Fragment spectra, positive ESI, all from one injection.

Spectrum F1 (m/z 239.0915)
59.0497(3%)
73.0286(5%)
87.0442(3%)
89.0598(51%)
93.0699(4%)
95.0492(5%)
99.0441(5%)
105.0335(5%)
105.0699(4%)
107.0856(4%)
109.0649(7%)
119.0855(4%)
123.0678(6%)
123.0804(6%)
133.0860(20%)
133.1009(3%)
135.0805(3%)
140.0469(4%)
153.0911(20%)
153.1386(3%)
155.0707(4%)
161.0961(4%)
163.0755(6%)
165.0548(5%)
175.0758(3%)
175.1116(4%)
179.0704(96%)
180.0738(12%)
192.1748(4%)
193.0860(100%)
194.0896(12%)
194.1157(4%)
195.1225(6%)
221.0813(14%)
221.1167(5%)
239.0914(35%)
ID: C12H15O5+; most likely C12H14O5 as [M+H]+. No structure assigned. Retention 131 s.
Fragment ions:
239.0914: precursor
221.0813: C12H13O4+ loss of H2O
193.0860: C11H13O3+ loss of CH2O2
179.0704: C10H11O3+ loss of C2H4O2
165.0548: C9H9O3+ loss of C3H6O2
163.0755: C10H11O2+ loss of C2H4O3
153.0911: C9H13O2+ loss of C3H2O3
123.0804: C8H11O+
109.0649: C7H9O+
107.0856: C8H11+
105.0335: C7H5O+
99.0441: C5H7O2+
95.0492: C6H7O+
93.0699: C7H9+
89.0598: C4H9O2+
73.0286: C3H5O2+

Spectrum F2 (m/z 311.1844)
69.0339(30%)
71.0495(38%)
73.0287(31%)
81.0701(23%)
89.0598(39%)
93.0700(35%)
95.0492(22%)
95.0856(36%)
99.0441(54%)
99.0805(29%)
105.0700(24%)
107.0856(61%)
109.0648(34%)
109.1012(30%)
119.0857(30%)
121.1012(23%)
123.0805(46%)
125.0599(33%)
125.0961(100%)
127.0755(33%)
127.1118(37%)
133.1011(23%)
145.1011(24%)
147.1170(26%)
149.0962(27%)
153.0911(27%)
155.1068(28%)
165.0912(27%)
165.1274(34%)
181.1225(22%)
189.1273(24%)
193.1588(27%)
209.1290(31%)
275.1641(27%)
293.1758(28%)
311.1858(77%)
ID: Composition C17H27O5+; not identified further. This ion alone may not settle the call. Retention 131 s.
Fragment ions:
311.1858: precursor
293.1758: C17H25O4+ loss of H2O
275.1641: C17H23O3+ loss of 2 H2O
193.1588: C13H21O+
189.1273: C13H17O+
181.1225: C11H17O2+
165.1274: C11H17O+
165.0912: C10H13O2+
155.1068: C9H15O2+
153.0911: C9H13O2+
149.0962: C10H13O+
147.1170: C11H15+
145.1011: C11H13+
133.1011: C10H13+
127.1118: C8H15O+
127.0755: C7H11O2+
125.0961: C8H13O+
125.0599: C7H9O2+
123.0805: C8H11O+
121.1012: C9H13+
119.0857: C9H11+
109.1012: C8H13+
109.0648: C7H9O+
107.0856: C8H11+
105.0700: C8H9+
99.0805: C6H11O+
99.0441: C5H7O2+
95.0856: C7H11+
95.0492: C6H7O+
93.0700: C7H9+
81.0701: C6H9+
73.0287: C3H5O2+
71.0495: C4H7O+
69.0339: C4H5O+

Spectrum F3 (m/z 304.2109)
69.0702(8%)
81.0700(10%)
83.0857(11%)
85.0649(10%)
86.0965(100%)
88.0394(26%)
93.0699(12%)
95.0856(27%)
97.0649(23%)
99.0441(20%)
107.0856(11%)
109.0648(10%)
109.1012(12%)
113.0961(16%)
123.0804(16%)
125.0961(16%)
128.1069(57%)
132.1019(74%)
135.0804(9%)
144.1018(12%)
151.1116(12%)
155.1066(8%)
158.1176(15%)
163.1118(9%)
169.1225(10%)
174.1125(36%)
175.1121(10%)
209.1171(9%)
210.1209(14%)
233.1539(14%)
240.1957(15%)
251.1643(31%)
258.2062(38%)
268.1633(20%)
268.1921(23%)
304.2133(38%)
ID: C15H30NO5+; most likely C15H29NO5 as [M+H]+. No structure assigned. Likely class: Carboxylic acids and derivatives. Retention 136 s.
Fragment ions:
304.2133: precursor
268.1921: C15H26NO3+ loss of 2 H2O
258.2062: C14H28NO3+ loss of CH2O2
251.1643: C15H23O3+ loss of 2 H2O + NH3
240.1957: C14H26NO2+ loss of CH2O2 + H2O
233.1539: C15H21O2+ loss of H9NO3
209.1171: C12H17O3+ loss of C3H13NO2
175.1121: C12H15O+
174.1125: C8H16NO3+
169.1225: C10H17O2+
163.1118: C11H15O+
158.1176: C8H16NO2+
155.1066: C9H15O2+
151.1116: C10H15O+
144.1018: C7H14NO2+
135.0804: C9H11O+
132.1019: C6H14NO2+
128.1069: C7H14NO+
125.0961: C8H13O+
123.0804: C8H11O+
113.0961: C7H13O+
109.1012: C8H13+
109.0648: C7H9O+
107.0856: C8H11+
99.0441: C5H7O2+
97.0649: C6H9O+
95.0856: C7H11+
93.0699: C7H9+
88.0394: C3H6NO2+
86.0965: C5H12N+
85.0649: C5H9O+
83.0857: C6H11+
81.0700: C6H9+
69.0702: C5H9+

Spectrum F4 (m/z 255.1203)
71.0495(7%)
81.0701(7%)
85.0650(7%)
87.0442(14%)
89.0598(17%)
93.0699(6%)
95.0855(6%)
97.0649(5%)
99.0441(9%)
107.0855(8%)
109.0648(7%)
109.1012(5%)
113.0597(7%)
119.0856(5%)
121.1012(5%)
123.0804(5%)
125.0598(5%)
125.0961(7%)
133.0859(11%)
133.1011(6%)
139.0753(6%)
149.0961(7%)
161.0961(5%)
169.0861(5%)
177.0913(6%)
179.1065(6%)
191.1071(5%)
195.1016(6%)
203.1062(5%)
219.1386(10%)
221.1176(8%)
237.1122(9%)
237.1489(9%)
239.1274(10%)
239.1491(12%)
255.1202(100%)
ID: C11H20NaO5+; most likely C11H20O5 as [M+Na]+. No structure assigned. This ion alone may not settle the call. Retention 137 s.
Fragment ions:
255.1202: precursor
195.1016: C11H15O3+ loss of H5NaO2
179.1065: C11H15O2+ loss of H5NaO3
177.0913: C11H13O2+ loss of H7NaO3
169.0861: C9H13O3+ loss of C2H7NaO2
161.0961: C11H13O+ loss of H7NaO4
149.0961: C10H13O+
139.0753: C8H11O2+
133.1011: C10H13+
133.0859: C6H13O3+
125.0961: C8H13O+
125.0598: C7H9O2+
123.0804: C8H11O+
121.1012: C9H13+
119.0856: C9H11+
113.0597: C6H9O2+
109.1012: C8H13+
109.0648: C7H9O+
107.0855: C8H11+
99.0441: C5H7O2+
97.0649: C6H9O+
95.0855: C7H11+
93.0699: C7H9+
89.0598: C4H9O2+
87.0442: C4H7O2+
85.0650: C5H9O+
81.0701: C6H9+
71.0495: C4H7O+

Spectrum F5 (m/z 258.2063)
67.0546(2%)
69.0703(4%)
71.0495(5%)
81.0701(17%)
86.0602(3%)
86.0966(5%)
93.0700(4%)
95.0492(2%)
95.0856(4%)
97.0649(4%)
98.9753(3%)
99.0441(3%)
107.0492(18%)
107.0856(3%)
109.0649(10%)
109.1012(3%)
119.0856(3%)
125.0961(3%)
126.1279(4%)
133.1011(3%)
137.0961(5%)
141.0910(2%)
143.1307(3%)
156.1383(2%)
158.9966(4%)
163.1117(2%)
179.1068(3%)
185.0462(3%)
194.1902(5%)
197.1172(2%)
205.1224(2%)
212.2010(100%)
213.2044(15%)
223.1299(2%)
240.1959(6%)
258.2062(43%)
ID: Composition C14H28NO3+; not identified further. May be an in-source fragment of F3. Retention 138 s.
Fragment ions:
258.2062: precursor
240.1959: C14H26NO2+ loss of H2O
212.2010: C13H26NO+ loss of CH2O2
194.1902: C13H24N+ loss of CH2O2 + H2O
137.0961: C9H13O+
126.1279: C8H16N+
109.0649: C7H9O+
107.0492: C7H7O+
97.0649: C6H9O+
86.0966: C5H12N+
81.0701: C6H9+
71.0495: C4H7O+
69.0703: C5H9+

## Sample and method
Organism: Homo sapiens
MS platform: Q Exactive
Study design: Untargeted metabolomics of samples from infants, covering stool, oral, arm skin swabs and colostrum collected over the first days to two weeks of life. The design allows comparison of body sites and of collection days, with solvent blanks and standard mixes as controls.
Sample: extract: ethanol-water (9:1); time: day 2; method: C18 reverse phase, positive ESI, Q Exactive
Accession: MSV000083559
